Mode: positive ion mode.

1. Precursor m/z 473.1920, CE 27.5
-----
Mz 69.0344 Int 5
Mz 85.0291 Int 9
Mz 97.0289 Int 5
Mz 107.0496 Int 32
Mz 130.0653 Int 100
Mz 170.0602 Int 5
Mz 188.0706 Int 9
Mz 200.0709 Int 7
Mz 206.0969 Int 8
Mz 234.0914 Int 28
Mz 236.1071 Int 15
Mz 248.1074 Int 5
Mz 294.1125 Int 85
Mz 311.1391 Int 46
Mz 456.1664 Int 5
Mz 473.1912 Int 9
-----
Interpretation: Likely formula C24H28N2O8 ([M+H]+, ion C24H29N2O8+). Confidence 0.98.
Fragment ions: 473.1912 = precursor; 456.1664 = C24H26NO8+; 311.1391 = C18H19N2O3+; 294.1125 = C18H16NO3+; 248.1074 = C17H14NO+; 236.1071 = C16H14NO+; 234.0914 = C16H12NO+; 206.0969 = C15H12N+; 200.0709 = C12H10NO2+; 188.0706 = C11H10NO2+; 170.0602 = C11H8NO+; 130.0653 = C9H8N+; 107.0496 = C7H7O+; 97.0289 = C5H5O2+; 85.0291 = C4H5O2+; 69.0344 = C4H5O+

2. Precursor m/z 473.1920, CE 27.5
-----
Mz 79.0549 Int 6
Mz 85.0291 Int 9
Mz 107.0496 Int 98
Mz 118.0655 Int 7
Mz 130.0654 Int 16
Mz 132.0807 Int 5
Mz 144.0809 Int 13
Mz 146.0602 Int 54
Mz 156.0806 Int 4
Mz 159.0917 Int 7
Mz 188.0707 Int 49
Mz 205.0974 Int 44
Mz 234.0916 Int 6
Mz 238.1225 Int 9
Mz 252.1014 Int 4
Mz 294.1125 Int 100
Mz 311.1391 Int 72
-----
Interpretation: Likely formula C24H28N2O8 ([M+H]+, ion C24H29N2O8+). Confidence 0.97.
Fragment ions: 311.1391 = C18H19N2O3+; 294.1125 = C18H16NO3+; 252.1014 = C16H14NO2+; 238.1225 = C16H16NO+; 234.0916 = C16H12NO+; 205.0974 = C11H13N2O2+; 188.0707 = C11H10NO2+; 159.0917 = C10H11N2+; 156.0806 = C11H10N+; 146.0602 = C9H8NO+; 144.0809 = C10H10N+; 132.0807 = C9H10N+; 130.0654 = C9H8N+; 118.0655 = C8H8N+; 107.0496 = C7H7O+; 85.0291 = C4H5O2+; 79.0549 = C6H7+

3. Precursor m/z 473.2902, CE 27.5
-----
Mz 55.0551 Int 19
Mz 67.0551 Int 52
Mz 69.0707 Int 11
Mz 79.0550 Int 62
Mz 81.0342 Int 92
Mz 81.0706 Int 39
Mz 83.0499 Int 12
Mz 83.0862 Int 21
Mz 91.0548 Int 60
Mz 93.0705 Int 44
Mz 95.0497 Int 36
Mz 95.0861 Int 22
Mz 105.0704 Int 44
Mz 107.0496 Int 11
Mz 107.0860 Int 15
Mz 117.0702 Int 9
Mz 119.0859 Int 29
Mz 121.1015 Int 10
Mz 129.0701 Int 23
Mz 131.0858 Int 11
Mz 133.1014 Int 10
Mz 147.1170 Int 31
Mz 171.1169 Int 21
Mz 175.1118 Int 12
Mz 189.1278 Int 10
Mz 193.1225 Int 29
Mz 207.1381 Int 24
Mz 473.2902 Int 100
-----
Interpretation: Ion formula C28H41O6+; adduct and structure open. Confidence 0.98.
Fragment ions: 473.2902 = precursor; 207.1381 = C13H19O2+; 193.1225 = C12H17O2+; 189.1278 = C13H17O+; 175.1118 = C12H15O+; 171.1169 = C13H15+; 147.1170 = C11H15+; 133.1014 = C10H13+; 131.0858 = C10H11+; 129.0701 = C10H9+; 121.1015 = C9H13+; 119.0859 = C9H11+; 117.0702 = C9H9+; 107.0860 = C8H11+; 107.0496 = C7H7O+; 105.0704 = C8H9+; 95.0861 = C7H11+; 95.0497 = C6H7O+; 93.0705 = C7H9+; 91.0548 = C7H7+; 83.0862 = C6H11+; 83.0499 = C5H7O+; 81.0706 = C6H9+; 81.0342 = C5H5O+; 79.0550 = C6H7+; 69.0707 = C5H9+; 67.0551 = C5H7+; 55.0551 = C4H7+

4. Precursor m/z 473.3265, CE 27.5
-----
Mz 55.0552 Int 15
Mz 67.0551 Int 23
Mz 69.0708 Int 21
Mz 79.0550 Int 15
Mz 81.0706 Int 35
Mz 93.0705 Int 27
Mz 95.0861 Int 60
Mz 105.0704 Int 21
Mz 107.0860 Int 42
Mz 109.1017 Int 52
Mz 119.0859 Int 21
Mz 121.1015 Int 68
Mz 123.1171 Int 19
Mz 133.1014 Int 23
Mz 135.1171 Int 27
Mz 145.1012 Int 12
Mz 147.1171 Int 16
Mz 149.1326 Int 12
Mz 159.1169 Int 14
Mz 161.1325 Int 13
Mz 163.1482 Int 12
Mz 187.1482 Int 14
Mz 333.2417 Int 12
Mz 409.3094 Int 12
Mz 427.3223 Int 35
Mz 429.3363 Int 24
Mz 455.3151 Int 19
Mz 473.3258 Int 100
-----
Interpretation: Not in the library, but it fragments like enoxolone (CC1(C(=O)O)CCC2(C)CCC3(C)C(=CC(=O)C4C5(C)CCC(O)C(C)(C)C5CCC43C)C2C1) offset by +1.9793 = +O -CH2. Formula C29H44O5, [M+H]+. The formula is firmer than the structure.
Fragment ions: 473.3258 = precursor; 455.3151 = C29H43O4+; 427.3223 = C28H43O3+; 409.3094 = C28H41O2+; 163.1482 = C12H19+; 161.1325 = C12H17+; 159.1169 = C12H15+; 149.1326 = C11H17+; 147.1171 = C11H15+; 145.1012 = C11H13+; 135.1171 = C10H15+; 133.1014 = C10H13+; 123.1171 = C9H15+; 121.1015 = C9H13+; 119.0859 = C9H11+; 109.1017 = C8H13+; 107.0860 = C8H11+; 105.0704 = C8H9+; 95.0861 = C7H11+; 93.0705 = C7H9+; 81.0706 = C6H9+; 79.0550 = C6H7+; 69.0708 = C5H9+; 67.0551 = C5H7+; 55.0552 = C4H7+

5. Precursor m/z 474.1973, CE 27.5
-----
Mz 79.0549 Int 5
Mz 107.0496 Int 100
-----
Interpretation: Likely formula C21H28O11 ([M+NH4]+, ion C21H32NO11+). Confidence 0.91.
Fragment ions: 107.0496 = C7H7O+; 79.0549 = C6H7+

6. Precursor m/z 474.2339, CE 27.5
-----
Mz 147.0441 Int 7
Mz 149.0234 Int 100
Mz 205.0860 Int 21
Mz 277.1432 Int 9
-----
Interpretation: Likely formula C22H32O10 ([M+NH4]+, ion C22H36NO10+). Confidence 0.98.
Fragment ions: 277.1432 = C16H21O4+; 205.0860 = C12H13O3+; 149.0234 = C8H5O3+; 147.0441 = C9H7O2+

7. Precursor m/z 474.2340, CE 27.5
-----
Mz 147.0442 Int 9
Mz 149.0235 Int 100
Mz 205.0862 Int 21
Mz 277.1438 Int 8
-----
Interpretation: Likely formula C22H32O10 ([M+NH4]+, ion C22H36NO10+). Confidence 0.98.
Fragment ions: 277.1438 = C16H21O4+; 205.0862 = C12H13O3+; 149.0235 = C8H5O3+; 147.0442 = C9H7O2+

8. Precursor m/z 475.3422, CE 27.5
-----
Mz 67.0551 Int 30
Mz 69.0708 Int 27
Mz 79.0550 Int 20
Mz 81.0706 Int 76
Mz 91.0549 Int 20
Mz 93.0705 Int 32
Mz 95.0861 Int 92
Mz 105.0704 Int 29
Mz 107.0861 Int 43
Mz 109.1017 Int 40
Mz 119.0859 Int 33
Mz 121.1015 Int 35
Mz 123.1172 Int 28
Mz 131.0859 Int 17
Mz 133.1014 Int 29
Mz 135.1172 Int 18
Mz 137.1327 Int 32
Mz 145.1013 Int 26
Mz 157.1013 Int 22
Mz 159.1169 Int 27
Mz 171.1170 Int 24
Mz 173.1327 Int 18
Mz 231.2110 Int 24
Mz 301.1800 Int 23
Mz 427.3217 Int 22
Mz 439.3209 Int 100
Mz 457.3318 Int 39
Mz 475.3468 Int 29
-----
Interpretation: Tentative composition C29H47O5+. Confidence 0.76.
Fragment ions: 475.3468 = precursor; 457.3318 = C29H45O4+; 439.3209 = C29H43O3+; 427.3217 = C28H43O3+; 301.1800 = C19H25O3+; 231.2110 = C17H27+; 173.1327 = C13H17+; 171.1170 = C13H15+; 159.1169 = C12H15+; 157.1013 = C12H13+; 145.1013 = C11H13+; 137.1327 = C10H17+; 135.1172 = C10H15+; 133.1014 = C10H13+; 131.0859 = C10H11+; 123.1172 = C9H15+; 121.1015 = C9H13+; 119.0859 = C9H11+; 109.1017 = C8H13+; 107.0861 = C8H11+; 105.0704 = C8H9+; 95.0861 = C7H11+; 93.0705 = C7H9+; 91.0549 = C7H7+; 81.0706 = C6H9+; 79.0550 = C6H7+; 69.0708 = C5H9+; 67.0551 = C5H7+

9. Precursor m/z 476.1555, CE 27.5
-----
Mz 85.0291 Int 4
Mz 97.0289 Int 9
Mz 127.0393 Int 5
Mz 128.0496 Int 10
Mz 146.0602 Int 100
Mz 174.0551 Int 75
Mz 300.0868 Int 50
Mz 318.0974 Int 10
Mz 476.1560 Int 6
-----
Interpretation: Tentative composition C23H26NO10+. Confidence 0.68.
Fragment ions: 476.1560 = precursor; 318.0974 = C16H16NO6+; 300.0868 = C16H14NO5+; 174.0551 = C10H8NO2+; 146.0602 = C9H8NO+; 128.0496 = C9H6N+; 127.0393 = C6H7O3+; 97.0289 = C5H5O2+; 85.0291 = C4H5O2+

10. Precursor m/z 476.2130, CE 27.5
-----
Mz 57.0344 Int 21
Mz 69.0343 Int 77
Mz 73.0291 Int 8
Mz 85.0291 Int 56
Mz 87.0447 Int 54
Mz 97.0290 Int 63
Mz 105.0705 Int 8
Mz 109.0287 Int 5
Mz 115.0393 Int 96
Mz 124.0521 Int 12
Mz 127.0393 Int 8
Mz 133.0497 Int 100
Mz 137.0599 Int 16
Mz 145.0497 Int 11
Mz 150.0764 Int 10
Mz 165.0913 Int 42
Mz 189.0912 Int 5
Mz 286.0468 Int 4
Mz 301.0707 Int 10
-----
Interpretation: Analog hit: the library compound | CC(C)=CCc1cc(OC2OC(COC3OCC(O)(CO)C3O)C(O)C(O)C2O)ccc1O | [M+NH4]+ | delta -14.0157 | -CH2. Formula C21H30O11, [M+NH4]+. Most simply one CH2 fewer (demethylated form or lower homolog), position undetermined. The formula is firmer than the structure.
Fragment ions: 189.0912 = C12H13O2+; 165.0913 = C10H13O2+; 150.0764 = C5H12NO4+; 145.0497 = C6H9O4+; 133.0497 = C5H9O4+; 127.0393 = C6H7O3+; 115.0393 = C5H7O3+; 109.0287 = C6H5O2+; 97.0290 = C5H5O2+; 87.0447 = C4H7O2+; 85.0291 = C4H5O2+; 73.0291 = C3H5O2+; 69.0343 = C4H5O+; 57.0344 = C3H5O+

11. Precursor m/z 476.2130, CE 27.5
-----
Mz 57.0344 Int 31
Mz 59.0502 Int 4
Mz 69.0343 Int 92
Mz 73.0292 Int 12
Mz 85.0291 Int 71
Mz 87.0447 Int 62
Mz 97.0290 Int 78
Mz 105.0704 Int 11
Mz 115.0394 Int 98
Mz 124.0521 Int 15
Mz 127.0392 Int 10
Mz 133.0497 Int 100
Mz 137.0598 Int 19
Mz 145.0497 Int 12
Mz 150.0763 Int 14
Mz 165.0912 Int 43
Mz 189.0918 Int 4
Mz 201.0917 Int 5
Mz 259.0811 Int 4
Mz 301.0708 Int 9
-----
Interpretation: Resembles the [M+NH4]+ spectrum of a known compound (CC(C)=CCc1cc(OC2OC(COC3OCC(O)(CO)C3O)C(O)C(O)C2O)ccc1O, m/z 490.2283); the precursor differs by -CH2. Formula C21H30O11, [M+NH4]+. Most simply one CH2 fewer (demethylated form or lower homolog), position undetermined. The formula is firmer than the structure.
Fragment ions: 259.0811 = C11H15O7+; 189.0918 = C12H13O2+; 165.0912 = C10H13O2+; 150.0763 = C5H12NO4+; 145.0497 = C6H9O4+; 133.0497 = C5H9O4+; 127.0392 = C6H7O3+; 115.0394 = C5H7O3+; 97.0290 = C5H5O2+; 87.0447 = C4H7O2+; 85.0291 = C4H5O2+; 73.0292 = C3H5O2+; 69.0343 = C4H5O+; 59.0502 = C3H7O+; 57.0344 = C3H5O+

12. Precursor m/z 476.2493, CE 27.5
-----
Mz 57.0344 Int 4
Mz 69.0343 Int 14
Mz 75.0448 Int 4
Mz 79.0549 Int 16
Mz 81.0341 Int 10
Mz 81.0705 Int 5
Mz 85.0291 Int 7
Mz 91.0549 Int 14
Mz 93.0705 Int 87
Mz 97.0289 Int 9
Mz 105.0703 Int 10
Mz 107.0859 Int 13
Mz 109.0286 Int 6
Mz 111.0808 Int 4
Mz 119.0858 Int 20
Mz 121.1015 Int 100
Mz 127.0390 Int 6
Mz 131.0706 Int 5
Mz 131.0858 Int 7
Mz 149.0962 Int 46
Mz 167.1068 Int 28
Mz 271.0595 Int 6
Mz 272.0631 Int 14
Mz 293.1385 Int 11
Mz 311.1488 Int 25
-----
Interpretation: Likely formula C22H34O10 ([M+NH4]+, ion C22H38NO10+). Confidence 0.97.
Fragment ions: 311.1488 = C16H23O6+; 167.1068 = C10H15O2+; 149.0962 = C10H13O+; 131.0858 = C10H11+; 131.0706 = C6H11O3+; 127.0390 = C6H7O3+; 121.1015 = C9H13+; 119.0858 = C9H11+; 111.0808 = C7H11O+; 109.0286 = C6H5O2+; 107.0859 = C8H11+; 105.0703 = C8H9+; 97.0289 = C5H5O2+; 93.0705 = C7H9+; 91.0549 = C7H7+; 85.0291 = C4H5O2+; 81.0705 = C6H9+; 81.0341 = C5H5O+; 79.0549 = C6H7+; 75.0448 = C3H7O2+; 69.0343 = C4H5O+; 57.0344 = C3H5O+

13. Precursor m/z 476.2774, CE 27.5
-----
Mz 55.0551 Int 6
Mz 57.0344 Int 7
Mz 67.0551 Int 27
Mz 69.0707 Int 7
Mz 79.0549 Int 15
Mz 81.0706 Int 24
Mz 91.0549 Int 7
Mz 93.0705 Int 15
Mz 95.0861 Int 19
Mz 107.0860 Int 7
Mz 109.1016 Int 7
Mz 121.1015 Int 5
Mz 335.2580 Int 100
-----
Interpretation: Level 3: LPE 18:3 | C23H42NO7P | [M+H]+. The chain is known only by its carbons and double bonds.
Fragment ions: 335.2580 = C21H35O3+; 121.1015 = C9H13+; 109.1016 = C8H13+; 107.0860 = C8H11+; 95.0861 = C7H11+; 93.0705 = C7H9+; 91.0549 = C7H7+; 81.0706 = C6H9+; 79.0549 = C6H7+; 69.0707 = C5H9+; 67.0551 = C5H7+; 57.0344 = C3H5O+; 55.0551 = C4H7+

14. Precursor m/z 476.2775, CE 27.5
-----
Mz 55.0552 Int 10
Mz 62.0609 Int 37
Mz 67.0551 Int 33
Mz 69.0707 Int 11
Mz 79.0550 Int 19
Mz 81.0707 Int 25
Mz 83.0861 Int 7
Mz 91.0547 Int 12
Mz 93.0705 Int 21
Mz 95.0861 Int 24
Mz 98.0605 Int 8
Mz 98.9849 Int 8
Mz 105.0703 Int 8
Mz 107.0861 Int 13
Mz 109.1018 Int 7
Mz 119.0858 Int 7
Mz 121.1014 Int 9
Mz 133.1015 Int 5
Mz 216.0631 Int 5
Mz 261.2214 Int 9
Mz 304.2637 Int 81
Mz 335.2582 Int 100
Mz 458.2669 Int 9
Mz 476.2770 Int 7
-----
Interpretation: Fragments are those of a lysophosphatidylethanolamine. Mass fits LPE 18:3, C23H42NO7P, as [M+H]+.
Fragment ions: 476.2770 = precursor; 458.2669 = C23H41NO6P+; 335.2582 = C21H35O3+; 304.2637 = C20H34NO+; 261.2214 = C18H29O+; 216.0631 = C5H15NO6P+; 133.1015 = C10H13+; 121.1014 = C9H13+; 119.0858 = C9H11+; 109.1018 = C8H13+; 107.0861 = C8H11+; 105.0703 = C8H9+; 98.9849 = H4O4P+; 98.0605 = C5H8NO+; 95.0861 = C7H11+; 93.0705 = C7H9+; 91.0547 = C7H7+; 83.0861 = C6H11+; 81.0707 = C6H9+; 79.0550 = C6H7+; 69.0707 = C5H9+; 67.0551 = C5H7+; 62.0609 = C2H8NO+; 55.0552 = C4H7+

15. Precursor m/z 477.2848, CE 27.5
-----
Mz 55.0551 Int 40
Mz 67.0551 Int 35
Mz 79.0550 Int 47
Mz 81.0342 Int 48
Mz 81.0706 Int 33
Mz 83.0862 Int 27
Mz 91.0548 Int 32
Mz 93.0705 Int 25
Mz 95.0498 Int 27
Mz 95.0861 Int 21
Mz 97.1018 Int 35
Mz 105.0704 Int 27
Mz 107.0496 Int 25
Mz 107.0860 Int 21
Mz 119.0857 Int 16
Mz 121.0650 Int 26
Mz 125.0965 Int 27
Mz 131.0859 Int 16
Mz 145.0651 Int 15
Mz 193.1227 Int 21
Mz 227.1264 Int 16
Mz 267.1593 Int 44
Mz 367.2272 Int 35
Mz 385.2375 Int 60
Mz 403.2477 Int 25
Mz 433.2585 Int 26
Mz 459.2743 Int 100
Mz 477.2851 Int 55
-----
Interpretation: Ion formula C27H41O7+; adduct and structure open. Confidence 0.95.
Fragment ions: 477.2851 = precursor; 459.2743 = C27H39O6+; 433.2585 = C25H37O6+; 403.2477 = C24H35O5+; 385.2375 = C24H33O4+; 367.2272 = C24H31O3+; 267.1593 = C15H23O4+; 193.1227 = C12H17O2+; 145.0651 = C10H9O+; 131.0859 = C10H11+; 125.0965 = C8H13O+; 121.0650 = C8H9O+; 119.0857 = C9H11+; 107.0860 = C8H11+; 107.0496 = C7H7O+; 105.0704 = C8H9+; 97.1018 = C7H13+; 95.0861 = C7H11+; 95.0498 = C6H7O+; 93.0705 = C7H9+; 91.0548 = C7H7+; 83.0862 = C6H11+; 81.0706 = C6H9+; 81.0342 = C5H5O+; 79.0550 = C6H7+; 67.0551 = C5H7+; 55.0551 = C4H7+

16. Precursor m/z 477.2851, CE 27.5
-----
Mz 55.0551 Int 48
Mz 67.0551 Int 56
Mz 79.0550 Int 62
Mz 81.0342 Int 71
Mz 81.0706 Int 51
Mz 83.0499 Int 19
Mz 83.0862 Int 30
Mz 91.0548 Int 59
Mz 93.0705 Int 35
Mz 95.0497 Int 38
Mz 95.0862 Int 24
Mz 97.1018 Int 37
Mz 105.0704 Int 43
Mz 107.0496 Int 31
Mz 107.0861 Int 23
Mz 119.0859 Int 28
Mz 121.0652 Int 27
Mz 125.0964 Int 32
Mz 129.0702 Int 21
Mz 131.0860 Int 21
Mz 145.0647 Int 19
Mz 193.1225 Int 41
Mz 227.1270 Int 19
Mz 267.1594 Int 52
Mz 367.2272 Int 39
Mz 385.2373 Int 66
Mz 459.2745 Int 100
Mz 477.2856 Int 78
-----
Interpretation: Ion formula C27H41O7+; adduct and structure open. Confidence 0.95.
Fragment ions: 477.2856 = precursor; 459.2745 = C27H39O6+; 385.2373 = C24H33O4+; 367.2272 = C24H31O3+; 267.1594 = C15H23O4+; 193.1225 = C12H17O2+; 145.0647 = C10H9O+; 131.0860 = C10H11+; 129.0702 = C10H9+; 125.0964 = C8H13O+; 121.0652 = C8H9O+; 119.0859 = C9H11+; 107.0861 = C8H11+; 107.0496 = C7H7O+; 105.0704 = C8H9+; 97.1018 = C7H13+; 95.0862 = C7H11+; 95.0497 = C6H7O+; 93.0705 = C7H9+; 91.0548 = C7H7+; 83.0862 = C6H11+; 83.0499 = C5H7O+; 81.0706 = C6H9+; 81.0342 = C5H5O+; 79.0550 = C6H7+; 67.0551 = C5H7+; 55.0551 = C4H7+

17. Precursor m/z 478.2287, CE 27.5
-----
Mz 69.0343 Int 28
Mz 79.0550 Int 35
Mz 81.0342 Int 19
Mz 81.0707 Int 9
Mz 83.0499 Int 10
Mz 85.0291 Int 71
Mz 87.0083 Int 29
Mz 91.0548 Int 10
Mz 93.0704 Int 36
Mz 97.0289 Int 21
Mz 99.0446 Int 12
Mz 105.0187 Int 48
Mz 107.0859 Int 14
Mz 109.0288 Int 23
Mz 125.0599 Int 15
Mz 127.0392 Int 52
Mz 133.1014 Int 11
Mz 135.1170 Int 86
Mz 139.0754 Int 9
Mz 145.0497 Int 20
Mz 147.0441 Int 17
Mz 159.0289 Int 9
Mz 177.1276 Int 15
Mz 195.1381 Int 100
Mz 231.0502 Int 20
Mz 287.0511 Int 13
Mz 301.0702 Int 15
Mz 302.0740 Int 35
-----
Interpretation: Likely formula C21H32O11 ([M+NH4]+, ion C21H36NO11+). Confidence 0.98.
Fragment ions: 231.0502 = C9H11O7+; 195.1381 = C12H19O2+; 177.1276 = C12H17O+; 159.0289 = C6H7O5+; 147.0441 = C9H7O2+; 145.0497 = C6H9O4+; 139.0754 = C8H11O2+; 135.1170 = C10H15+; 133.1014 = C10H13+; 127.0392 = C6H7O3+; 125.0599 = C7H9O2+; 109.0288 = C6H5O2+; 107.0859 = C8H11+; 105.0187 = C3H5O4+; 99.0446 = C5H7O2+; 97.0289 = C5H5O2+; 93.0704 = C7H9+; 91.0548 = C7H7+; 87.0083 = C3H3O3+; 85.0291 = C4H5O2+; 83.0499 = C5H7O+; 81.0707 = C6H9+; 81.0342 = C5H5O+; 79.0550 = C6H7+; 69.0343 = C4H5O+
Possible structures for C21H32O11 [M+NH4]+ (probability): CCC=CCC1C(CC(=O)O)CCC1OC1OC(COC(=O)CC(=O)O)C(O)C(O)C1O (in silico) 12%; other 88%

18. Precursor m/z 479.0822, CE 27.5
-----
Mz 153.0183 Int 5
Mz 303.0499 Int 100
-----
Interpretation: Ion formula C21H19O13+; adduct and structure open. Confidence 1.00.
Fragment ions: 303.0499 = C15H11O7+; 153.0183 = C7H5O4+

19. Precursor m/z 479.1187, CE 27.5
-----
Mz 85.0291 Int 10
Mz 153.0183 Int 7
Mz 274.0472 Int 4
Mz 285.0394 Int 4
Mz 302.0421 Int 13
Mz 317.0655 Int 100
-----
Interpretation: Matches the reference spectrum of Isorhamnetin-3-O-glucoside. Formula C22H22O12, ion [M+H]+, structure COc1cc(-c2oc3cc(O)cc(O)c3c(=O)c2OC2OC(CO)C(O)C(O)C2O)ccc1O. No standard was run, so an isomer is possible.
Fragment ions: 317.0655 = C16H13O7+; 302.0421 = C15H10O7+•; 285.0394 = C15H9O6+; 153.0183 = C7H5O4+; 85.0291 = C4H5O2+

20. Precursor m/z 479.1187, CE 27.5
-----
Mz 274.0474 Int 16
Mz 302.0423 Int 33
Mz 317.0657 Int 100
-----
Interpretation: Ion formula C22H23O12+; adduct and structure open. Class: Flavonoids. Confidence 1.00.
Fragment ions: 317.0657 = C16H13O7+; 302.0423 = C15H10O7+•; 274.0474 = C14H10O6+•

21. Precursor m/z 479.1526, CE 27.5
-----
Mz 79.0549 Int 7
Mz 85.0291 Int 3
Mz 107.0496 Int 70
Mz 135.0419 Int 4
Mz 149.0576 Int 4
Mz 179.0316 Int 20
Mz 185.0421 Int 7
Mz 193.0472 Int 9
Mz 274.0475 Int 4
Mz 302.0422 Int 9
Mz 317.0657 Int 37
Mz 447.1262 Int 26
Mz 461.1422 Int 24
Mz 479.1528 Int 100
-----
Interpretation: Likely formula C21H28O11 ([M+Na]+, ion C21H28NaO11+). Confidence 0.94.
Fragment ions: 479.1528 = precursor; 461.1422 = C21H26NaO10+; 447.1262 = C20H24NaO10+; 193.0472 = C8H10NaO4+; 185.0421 = C6H10NaO5+; 179.0316 = C7H8NaO4+; 149.0576 = C7H10NaO2+; 135.0419 = C6H8NaO2+; 107.0496 = C7H7O+; 85.0291 = C4H5O2+; 79.0549 = C6H7+

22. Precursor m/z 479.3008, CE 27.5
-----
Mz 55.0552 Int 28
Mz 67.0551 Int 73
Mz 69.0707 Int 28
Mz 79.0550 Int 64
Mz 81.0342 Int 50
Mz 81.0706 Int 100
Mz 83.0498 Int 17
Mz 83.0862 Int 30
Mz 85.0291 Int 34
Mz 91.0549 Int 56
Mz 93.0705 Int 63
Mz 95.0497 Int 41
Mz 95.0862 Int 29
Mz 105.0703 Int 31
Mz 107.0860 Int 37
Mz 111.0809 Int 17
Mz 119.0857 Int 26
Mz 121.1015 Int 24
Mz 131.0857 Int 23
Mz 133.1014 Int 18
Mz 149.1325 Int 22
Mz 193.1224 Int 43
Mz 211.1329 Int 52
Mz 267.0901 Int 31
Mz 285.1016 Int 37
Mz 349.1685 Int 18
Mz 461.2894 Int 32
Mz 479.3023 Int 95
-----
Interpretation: Ion formula C27H43O7+; adduct and structure open. Confidence 0.93.
Fragment ions: 479.3023 = precursor; 461.2894 = C27H41O6+; 211.1329 = C12H19O3+; 193.1224 = C12H17O2+; 149.1325 = C11H17+; 133.1014 = C10H13+; 131.0857 = C10H11+; 121.1015 = C9H13+; 119.0857 = C9H11+; 111.0809 = C7H11O+; 107.0860 = C8H11+; 105.0703 = C8H9+; 95.0862 = C7H11+; 95.0497 = C6H7O+; 93.0705 = C7H9+; 91.0549 = C7H7+; 85.0291 = C4H5O2+; 83.0862 = C6H11+; 83.0498 = C5H7O+; 81.0706 = C6H9+; 81.0342 = C5H5O+; 79.0550 = C6H7+; 69.0707 = C5H9+; 67.0551 = C5H7+; 55.0552 = C4H7+

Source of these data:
Source given for the study: Salix chienii
Acquired on: Q Exactive
Study: Reference metabolome of Salix chienii, several tissues, redundant spectra removed
